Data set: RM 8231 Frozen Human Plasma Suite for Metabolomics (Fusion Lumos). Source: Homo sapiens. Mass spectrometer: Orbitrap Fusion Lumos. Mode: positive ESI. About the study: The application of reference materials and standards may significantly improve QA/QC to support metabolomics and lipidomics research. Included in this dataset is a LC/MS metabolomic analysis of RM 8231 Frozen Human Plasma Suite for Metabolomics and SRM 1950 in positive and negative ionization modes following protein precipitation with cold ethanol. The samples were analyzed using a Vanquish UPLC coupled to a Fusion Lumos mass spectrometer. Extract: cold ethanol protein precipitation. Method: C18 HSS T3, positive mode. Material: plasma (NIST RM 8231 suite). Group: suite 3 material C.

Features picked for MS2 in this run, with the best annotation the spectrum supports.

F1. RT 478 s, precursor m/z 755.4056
70.065(100%) C4H8N+, 169.133(37%) C9H17N2O+, 227.102(28%), 333.191(27%) C19H27NO4+•, 197.128(23%) C10H17N2O2+, 324.154(20%), 159.091(18%) C10H11N2+, 656.340(17%) C35H44N8O5+•, 72.080(16%) C4H10N+, 126.054(15%) C6H8NO2+, 98.059(13%) C5H8NO+, 199.107(12%) C9H15N2O3+, 147.112(11%) C6H15N2O2+, 755.407(11%) C37H55N8O9+ precursor
-> Ion C37H55N8O9+, likely [M+H]+ of C37H54N8O9; structure open. Likely class: Polypeptides.

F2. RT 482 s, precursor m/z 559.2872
70.065(100%) C4H8N+, 333.191(97%) C19H27NO4+•, 227.102(87%), 159.091(77%) C10H11N2+, 199.107(64%) C9H15N2O3+, 559.286(47%) C27H39N6O7+ precursor, 147.112(37%) C6H15N2O2+, 288.169(30%) C16H22N3O2+, 84.080(25%) C5H10N+, 129.101(22%) C6H13N2O+, 316.164(20%) C17H22N3O3+, 86.096(19%) C5H12N+, 170.059(18%) C11H8NO+, 130.085(18%) C6H12NO2+
-> Ion C27H39N6O7+, likely [M+H]+ of C27H38N6O7; structure open. Likely class: Polypeptides.
Ranked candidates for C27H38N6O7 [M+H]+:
- NCCCCC(NC(=O)C(Cc1c[nH]c2ccccc12)NC(=O)C(CCC(=O)O)NC(=O)C1CCCN1)C(=O)O (in silico): 15%
- not listed: 85%

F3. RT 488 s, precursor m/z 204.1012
174.090(100%) C11H12NO+ loss of CH2O, 204.101(68%) C12H14NO2+ precursor, 175.062(35%) C10H9NO2+•, 146.096(25%) C10H12N+ loss of C2H2O2, 131.072(8%), 56.964(8%), 84.959(8%), 159.067(7%), 84.044(7%) C4H6NO+, 72.080(5%) C4H10N+, 86.095(4%), 176.069(4%) C10H10NO2+ loss of C2H4, 146.059(4%) C9H8NO+ loss of C3H6O
-> The ion is C12H14NO2+.

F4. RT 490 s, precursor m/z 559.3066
155.081(100%) C7H11N2O2+, 254.149(67%) C12H20N3O3+, 70.065(26%) C4H8N+, 72.080(19%) C4H10N+, 559.303(17%) C24H43N6O9+ precursor, 226.154(16%) C11H20N3O2+, 86.096(15%) C5H12N+, 367.232(14%) C18H31N4O4+, 339.237(12%) C17H31N4O3+, 127.086(9%) C6H11N2O+, 201.123(6%) C9H17N2O3+, 454.263(5%) C21H36N5O6+, 333.190(5%) C17H25N4O3+, 227.102(5%) C11H11N6+
-> Ion C24H43N6O9+, likely [M+H]+ of C24H42N6O9; structure open.
Ranked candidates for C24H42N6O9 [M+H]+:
- CC(C)CC(NC(=O)C(NC(=O)CNC(=O)C1CCCN1)C(C)C)C(=O)NC(CO)C(=O)NC(CO)C(=O)O: 23%
- CCC(C)C(NC(=O)C(NC(=O)CNC(=O)C1CCCN1)C(C)C)C(=O)NC(CO)C(=O)NC(CO)C(=O)O (in silico): 4%
- not listed: 73%

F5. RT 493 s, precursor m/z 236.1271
86.096(100%) C5H12N+, 161.059(64%) C10H9O2+ loss of C3H9NO, 149.023(45%) C8H5O3+ loss of C5H13N, 191.070(41%) C11H11O3+ loss of C2H7N, 236.128(41%) C13H18NO3+ precursor, 163.075(34%) C10H11O2+ loss of C3H7NO, 133.064(16%) C9H9O+, 135.043(9%) C8H7O2+, 105.069(9%) C8H9+, 84.959(5%)
-> Ion C13H18NO3+, likely [M+H]+ of C13H17NO3; structure open.
Ranked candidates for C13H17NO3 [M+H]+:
- Dibutylone, CCC(C(=O)c1ccc2c(c1)OCO2)N(C)C: 49%
- Eutylone, CCNC(CC)C(=O)c1ccc2c(c1)OCO2: 12%
- not listed: 39%

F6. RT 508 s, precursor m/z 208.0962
208.096(100%) C11H14NO3+ precursor, 152.070(21%) C8H10NO2+ loss of C3H4O, 165.090(14%) C10H13O2+ loss of HNCO, 124.075(14%) C7H10NO+ loss of C4H4O2, 162.091(13%) C10H12NO+ loss of CH2O2, 135.080(12%) C9H11O+ loss of C2H3NO2, 91.053(11%) C7H7+, 164.107(10%) C10H14NO+ loss of CO2, 134.096(9%) C9H12N+ loss of C2H2O3, 137.058(8%) C8H9O2+ loss of C3H5NO, 190.086(8%), 107.085(8%) C8H11+, 67.054(7%) C5H7+, 119.085(7%) C9H11+ loss of C2H3NO3
-> The ion is C11H14NO3+.

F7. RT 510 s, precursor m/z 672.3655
101.070(100%) C4H9N2O+, 313.186(55%) C15H21N8+, 86.096(50%) C5H12N+, 157.133(40%) C8H17N2O+, 84.044(31%) C4H6NO+, 185.127(25%) C9H17N2O2+, 242.149(22%) C11H20N3O3+, 197.127(16%) C10H17N2O2+, 214.154(14%) C10H20N3O2+, 247.102(14%) C8H15N4O5+, 228.134(12%), 408.994(12%), 230.077(11%) C9H8N7O+, 426.268(8%)
-> Ion C28H50N9O10+, likely [M+H]+ of C28H49N9O10; structure open.

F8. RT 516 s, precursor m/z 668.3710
110.071(100%) C5H8N3+, 296.135(70%) C13H14N9+, 278.124(34%) C14H18N2O4+•, 260.114(29%) C14H16N2O3+•, 409.218(19%), 251.149(17%) C12H19N4O2+, 466.239(14%), 223.155(13%), 234.134(11%), 668.368(11%) C29H50N9O9+ precursor, 248.114(10%) C13H16N2O3+•, 86.096(9%) C5H12N+, 579.323(9%), 138.066(8%) C6H8N3O+
-> Ion C29H50N9O9+, likely [M+H]+ of C29H49N9O9; structure open.

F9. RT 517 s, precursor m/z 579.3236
110.071(100%) C5H8N3+, 296.134(38%) C14H20N2O5+•, 466.239(23%), 278.124(22%) C14H18N2O4+•, 260.113(19%), 251.149(18%), 225.097(16%) C9H13N4O3+, 579.323(15%) C26H43N8O7+ precursor, 223.155(14%) C11H19N4O+, 290.160(12%) C16H22N2O3+•, 86.096(11%) C5H12N+, 178.133(9%) C10H16N3+, 551.329(9%), 308.171(7%)
-> Ion C26H43N8O7+, likely [M+H]+ of C26H42N8O7; structure open.

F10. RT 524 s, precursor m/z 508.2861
225.097(100%) C9H13N4O3+, 110.070(37%) C5H8N3+, 395.203(30%), 336.166(26%) C17H24N2O5+•, 338.182(20%) C17H26N2O5+•, 208.071(18%) C9H10N3O3+, 197.103(15%) C8H13N4O2+, 480.293(12%), 508.288(10%) C23H38N7O6+ precursor, 251.149(9%) C12H19N4O2+, 207.087(8%) C9H11N4O2+, 166.060(7%) C7H8N3O2+, 179.092(7%) C8H11N4O+, 195.087(7%) C8H11N4O2+
-> Ion C23H38N7O6+, likely [M+H]+ of C23H37N7O6; structure open.

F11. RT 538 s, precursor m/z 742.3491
251.149(100%) C12H19N4O2+, 110.071(64%) C5H8N3+, 166.060(58%) C7H8N3O2+, 234.123(38%) C12H16N3O2+, 437.228(27%), 223.154(20%) C11H19N4O+, 316.128(17%), 324.145(15%) C19H20N2O3+•, 159.091(14%) C10H11N2+, 178.133(11%) C10H16N3+, 216.101(10%) C13H14NO2+, 296.150(10%), 170.059(8%) C11H8NO+, 306.120(8%)
-> Ion C34H48N9O10+, likely [M+H]+ of C34H47N9O10; structure open.

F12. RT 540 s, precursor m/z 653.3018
251.149(100%) C14H21NO3+•, 110.070(90%) C5H8N3+, 166.060(65%) C7H8N3O2+, 234.123(42%) C12H16N3O2+, 223.155(25%) C11H19N4O+, 324.144(21%), 159.091(19%) C10H11N2+, 437.229(19%), 170.059(14%) C11H8NO+, 296.149(12%) C16H18N5O+, 178.133(11%) C10H16N3+, 386.135(9%), 306.120(9%), 86.096(8%) C5H12N+
-> Ion C31H41N8O8+, likely [M+H]+ of C31H40N8O8; structure open.

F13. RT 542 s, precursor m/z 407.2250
294.141(100%) C12H21N3NaO4+, 407.225(74%) C18H32N4NaO5+ precursor, 195.073(31%) C7H12N2NaO3+, 248.136(10%) C11H19N3NaO2+, 93.036(8%), 276.132(7%), 75.025(6%), 359.867(5%), 192.942(4%), 253.028(4%)
-> Ion C18H32N4NaO5+, likely [M+Na]+ of C18H32N4O5; structure open. Another ion of the same compound would help confirm this.

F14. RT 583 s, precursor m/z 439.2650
110.071(100%) C5H8N3+, 223.154(57%) C11H19N4O+, 251.149(52%) C12H19N4O2+, 178.133(20%) C10H16N3+, 57.069(14%) C4H9+, 86.096(11%) C5H12N+, 327.077(11%), 138.065(8%) C6H8N3O+, 383.139(7%), 439.267(7%) C20H35N6O5+ precursor, 71.085(5%) C5H11+, 290.160(4%) C14H20N5O2+
-> Ion C20H35N6O5+, likely [M+H]+ of C20H34N6O5; structure open. Likely class: Polypeptides.

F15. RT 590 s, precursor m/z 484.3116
86.096(100%) C5H12N+, 147.112(56%) C6H15N2O2+, 484.312(40%) C23H42N5O6+ precursor, 130.085(32%) C6H12NO2+, 129.101(28%) C6H13N2O+, 84.080(20%) C5H10N+, 260.196(13%) C12H26N3O3+, 197.128(12%), 107.966(9%), 364.266(6%), 72.080(6%) C4H10N+, 430.719(6%), 110.101(5%), 264.711(5%)
-> Ion C23H42N5O6+, likely [M+H]+ of C23H41N5O6; structure open. Likely class: Polypeptides.
Ranked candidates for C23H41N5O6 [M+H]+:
- CCC(C)C(NC(=O)C1CCC(=O)N1)C(=O)NC(CC(C)C)C(=O)NC(CCCCN)C(=O)O (in silico): 5%
- CC(C)CC(NC(=O)C(CC(C)C)NC(=O)C1CCC(=O)N1)C(=O)NC(CCCCN)C(=O)O (in silico): 5%
- not listed: 90%

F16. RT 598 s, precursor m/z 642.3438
287.134(100%) C13H21NO6+•, 70.064(71%) C4H8N+, 155.081(36%) C7H11N2O2+, 86.096(29%) C5H12N+, 243.133(23%), 215.138(15%) C10H19N2O3+, 190.081(13%), 133.060(8%) C4H9N2O3+, 270.107(7%), 127.086(7%) C6H11N2O+, 173.055(6%) C6H9N2O4+, 400.217(4%)
-> Ion C28H48N7O10+, likely [M+H]+ of C28H47N7O10; structure open.

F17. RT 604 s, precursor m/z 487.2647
110.070(100%) C5H8N3+, 303.144(34%) C17H21NO4+•, 322.186(19%) C15H24N5O3+, 86.096(12%) C5H12N+, 304.174(11%) C15H22N5O2+, 285.133(10%) C15H17N4O2+, 156.076(7%) C6H10N3O2+, 107.966(7%), 487.264(6%) C24H35N6O5+ precursor, 157.133(5%) C8H17N2O+, 257.140(4%)
-> Ion C24H35N6O5+, likely [M+H]+ of C24H34N6O5; structure open.
Ranked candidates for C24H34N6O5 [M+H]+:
- CC(C)CC(NC(=O)C(C)N)C(=O)NC(Cc1cnc[nH]1)C(=O)NC(Cc1ccccc1)C(=O)O (in silico): 9%
- CCC(C)C(NC(=O)C(C)N)C(=O)NC(Cc1cnc[nH]1)C(=O)NC(Cc1ccccc1)C(=O)O (in silico): 7%
- not listed: 84%

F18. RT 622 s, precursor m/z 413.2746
70.064(100%) C4H8N+, 229.154(88%) C11H21N2O3+, 86.096(20%) C5H12N+, 157.133(7%) C8H17N2O+, 183.148(4%) C10H19N2O+, 357.721(4%)
-> Ion C20H37N4O5+, likely [M+H]+ of C20H36N4O5; structure open.

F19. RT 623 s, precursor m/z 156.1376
156.138(100%) C9H18NO+ precursor, 86.096(58%) C5H12N+ loss of C4H6O, 57.069(56%) C4H9+ loss of C5H9NO, 69.069(53%) C5H9+ loss of C4H9NO, 58.065(38%) C3H8N+ loss of C6H10O, 114.091(34%) C6H12NO+ loss of C3H6, 111.116(27%) C8H15+ loss of CH3NO, 71.085(19%) C5H11+ loss of C4H7NO, 100.075(13%) C5H10NO+ loss of C4H8, 55.054(12%) C4H7+, 97.101(10%) C7H13+ loss of C2H5NO, 97.064(7%) C6H9O+ loss of C3H9N, 86.059(7%) C4H8NO+ loss of C5H10, 83.049(6%) C5H7O+ loss of C4H11N
-> The ion is C9H18NO+.

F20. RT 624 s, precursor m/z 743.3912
287.134(100%), 187.143(73%) C9H19N2O2+, 215.138(58%) C10H19N2O3+, 70.065(57%) C4H8N+, 344.180(37%), 155.081(29%) C7H11N2O2+, 190.081(13%), 133.060(9%) C4H9N2O3+, 86.096(8%) C5H12N+, 270.107(7%), 197.128(6%) C10H17N2O2+, 127.086(6%) C6H11N2O+, 173.055(5%), 102.055(5%) C4H8NO2+
-> Ion C32H55N8O12+, likely [M+H]+ of C32H54N8O12; structure open. Likely class: Carboxylic acids and derivatives.

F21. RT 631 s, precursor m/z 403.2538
86.096(100%) C5H12N+, 245.185(12%) C12H25N2O3+, 173.128(11%) C8H17N2O2+, 254.149(8%) C12H20N3O3+, 159.076(4%) C6H11N2O3+
-> Ion C18H35N4O6+, likely [M+H]+ of C18H34N4O6; structure open.

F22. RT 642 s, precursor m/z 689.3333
143.117(100%) C7H15N2O+, 86.096(74%) C5H12N+, 171.112(65%) C8H15N2O2+, 102.054(56%) C4H8NO2+, 241.081(46%) C10H13N2O5+, 243.132(41%) C11H19N2O4+, 259.091(40%), 84.044(34%) C4H6NO+, 132.101(33%) C6H14NO2+, 300.154(22%) C13H22N3O5+, 231.096(19%), 197.127(13%) C10H17N2O2+, 213.086(12%) C9H13N2O4+, 187.070(10%) C7H11N2O4+
-> Ion C29H49N6O13+, likely [M+H]+ of C29H48N6O13; structure open.

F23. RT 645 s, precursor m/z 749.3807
86.096(100%) C5H12N+, 291.165(33%), 84.080(30%) C5H10N+, 129.101(30%) C6H13N2O+, 749.382(22%) C34H53N8O11+ precursor, 234.144(22%), 147.112(20%) C6H15N2O2+, 60.044(19%) C2H6NO+, 130.085(17%) C6H12NO2+, 346.139(12%) C18H16N7O+, 231.112(9%) C13H15N2O2+, 173.127(9%) C8H17N2O2+, 259.106(8%) C14H15N2O3+, 404.249(7%)
-> Ion C34H53N8O11+, likely [M+H]+ of C34H52N8O11; structure open.

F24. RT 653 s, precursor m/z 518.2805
201.123(100%) C9H17N2O3+, 299.061(54%) C12H13NO8+•, 272.160(46%), 229.117(44%) C10H17N2O4+, 159.076(37%) C6H11N2O3+, 86.096(36%) C5H12N+, 167.055(24%), 286.139(21%) C14H22O6+•, 131.081(21%) C5H11N2O2+, 132.101(19%) C6H14NO2+, 233.149(18%) C10H21N2O4+, 74.059(17%) C3H8NO+, 344.976(13%), 387.187(13%)
-> Ion C22H40N5O9+, likely [M+H]+ of C22H39N5O9; structure open.

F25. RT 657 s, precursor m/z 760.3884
70.065(100%) C4H8N+, 183.148(77%) C10H19N2O+, 211.143(58%) C11H19N2O2+, 446.231(36%), 217.136(35%) C10H21N2OS+, 184.151(32%), 445.228(29%), 86.096(25%) C5H12N+, 217.081(24%), 212.147(24%), 341.189(22%) C13H29N2O8+, 340.186(22%) C17H22N7O+, 169.096(18%) C8H13N2O2+, 104.052(16%) C4H10NS+
-> Ion C33H58N7O11S+, likely [M+H]+ of C33H57N7O11S; structure open.

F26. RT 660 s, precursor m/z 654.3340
110.071(100%) C5H8N3+, 467.203(21%), 439.207(18%), 120.080(15%) C8H10N+, 654.333(9%) C31H44N9O7+ precursor, 223.155(7%), 251.149(7%) C12H19N4O2+, 257.140(7%), 580.288(6%), 325.197(5%) C14H25N6O3+
-> Ion C31H44N9O7+, likely [M+H]+ of C31H43N9O7; structure open.
Ranked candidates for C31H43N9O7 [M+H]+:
- CC(C)CC(NC(=O)C(Cc1cnc[nH]1)NC(=O)C(Cc1ccccc1)NC(=O)C(C)NC(=O)C1CCC(=O)N1)C(=O)NCC(N)=O (in silico): 12%
- CCC(C)C(NC(=O)C(Cc1cnc[nH]1)NC(=O)C(Cc1ccccc1)NC(=O)C(C)NC(=O)C1CCC(=O)N1)C(=O)NCC(N)=O (in silico): 3%
- not listed: 85%

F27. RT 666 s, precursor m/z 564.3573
89.059(100%) C4H9O2+, 133.085(58%) C6H13O3+, 177.111(15%) C8H17O4+, 86.096(10%), 157.133(9%), 87.043(8%) C4H7O2+, 110.070(5%), 131.069(4%) C6H11O3+
-> The ion is C24H54NO13+. Likely class: Organooxygen compounds.

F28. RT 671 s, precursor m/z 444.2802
101.071(100%) C4H9N2O+, 242.149(94%) C11H20N3O3+, 86.096(92%) C5H12N+, 157.133(71%) C8H17N2O+, 243.133(58%) C11H19N2O4+, 84.044(39%) C4H6NO+, 185.128(30%) C9H17N2O2+, 197.128(28%) C10H17N2O2+, 91.057(28%), 359.027(24%), 132.101(22%) C6H14NO2+, 260.160(20%), 167.055(17%), 83.060(10%) C4H7N2+
-> Ion C20H38N5O6+, likely [M+H]+ of C20H37N5O6; structure open.

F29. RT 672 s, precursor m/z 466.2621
353.178(100%), 466.261(61%) C20H37N5NaO6+ precursor, 169.057(22%) C5H10N2NaO3+, 336.152(17%) C16H25NaO6+•, 308.157(11%), 325.169(11%), 307.172(10%) C13H24N4NaO3+, 225.119(10%) C9H18N2NaO3+, 151.047(8%) C5H8N2NaO2+, 107.966(8%), 335.164(8%), 152.031(6%) C5H7NNaO3+, 80.947(5%), 393.792(5%)
-> Ion C20H37N5NaO6+, likely [M+Na]+ of C20H37N5O6; structure open. Another ion of the same compound would help confirm this.

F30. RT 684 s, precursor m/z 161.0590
95.049(100%) C6H7O+ loss of C4H2O, 135.043(72%) C8H7O2+ loss of C2H2, 133.028(65%) C8H5O2+ loss of C2H4, 84.959(57%), 105.044(42%), 77.038(40%) C6H5+ loss of C4H4O2, 79.054(30%) C6H7+ loss of C4H2O2, 92.025(25%) C6H4O+•, 56.964(23%), 149.044(21%), 105.033(19%) C7H5O+ loss of C3H4O, 107.049(8%), 73.046(8%), 102.969(8%)
-> The ion is C10H9O2+.

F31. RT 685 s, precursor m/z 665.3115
86.096(100%) C5H12N+, 259.092(28%) C11H11N6O2+, 276.133(26%) C14H18N3O3+, 242.149(22%) C11H20N3O3+, 84.044(20%) C4H6NO+, 277.117(18%), 70.064(17%) C4H8N+, 231.097(15%), 241.081(14%) C11H9N6O+, 101.070(12%) C4H9N2O+, 131.117(11%) C6H15N2O+, 213.086(10%), 294.143(9%) C14H20N3O4+, 354.163(8%) C16H24N3O6+
-> Ion C30H45N6O11+, likely [M+H]+ of C30H44N6O11; structure open. Likely class: Carboxylic acids and derivatives.
Ranked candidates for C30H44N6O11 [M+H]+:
- CC(C)CC(NC(=O)C(CCC(=O)O)NC(=O)C(N)CCC(=O)O)C(=O)NC(CCC(N)=O)C(=O)NC(Cc1ccccc1)C(=O)O (in silico): 15%
- not listed: 85%

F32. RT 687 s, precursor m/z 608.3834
89.059(100%) C4H9O2+, 133.085(60%) C6H13O3+, 70.065(23%), 177.111(13%) C8H17O4+, 87.043(12%) C4H7O2+, 110.071(5%), 107.966(5%)
-> The ion is C26H58NO14+. Likely class: Organooxygen compounds.

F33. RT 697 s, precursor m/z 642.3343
70.065(100%) C4H8N+, 642.333(62%) C30H44N9O7+ precursor, 614.338(57%) C29H44N9O6+ loss of CO, 112.086(57%) C5H10N3+, 237.134(49%) C11H17N4O2+, 209.139(32%) C10H17N4O+, 157.108(27%) C6H13N4O+, 155.081(26%) C7H11N2O2+, 361.186(23%) C19H21N8+, 597.315(22%), 458.238(19%), 195.112(17%) C10H15N2O2+, 126.054(16%) C6H8NO2+, 416.228(16%) C22H26N9+
-> Ion C30H44N9O7+, likely [M+H]+ of C30H43N9O7; structure open.
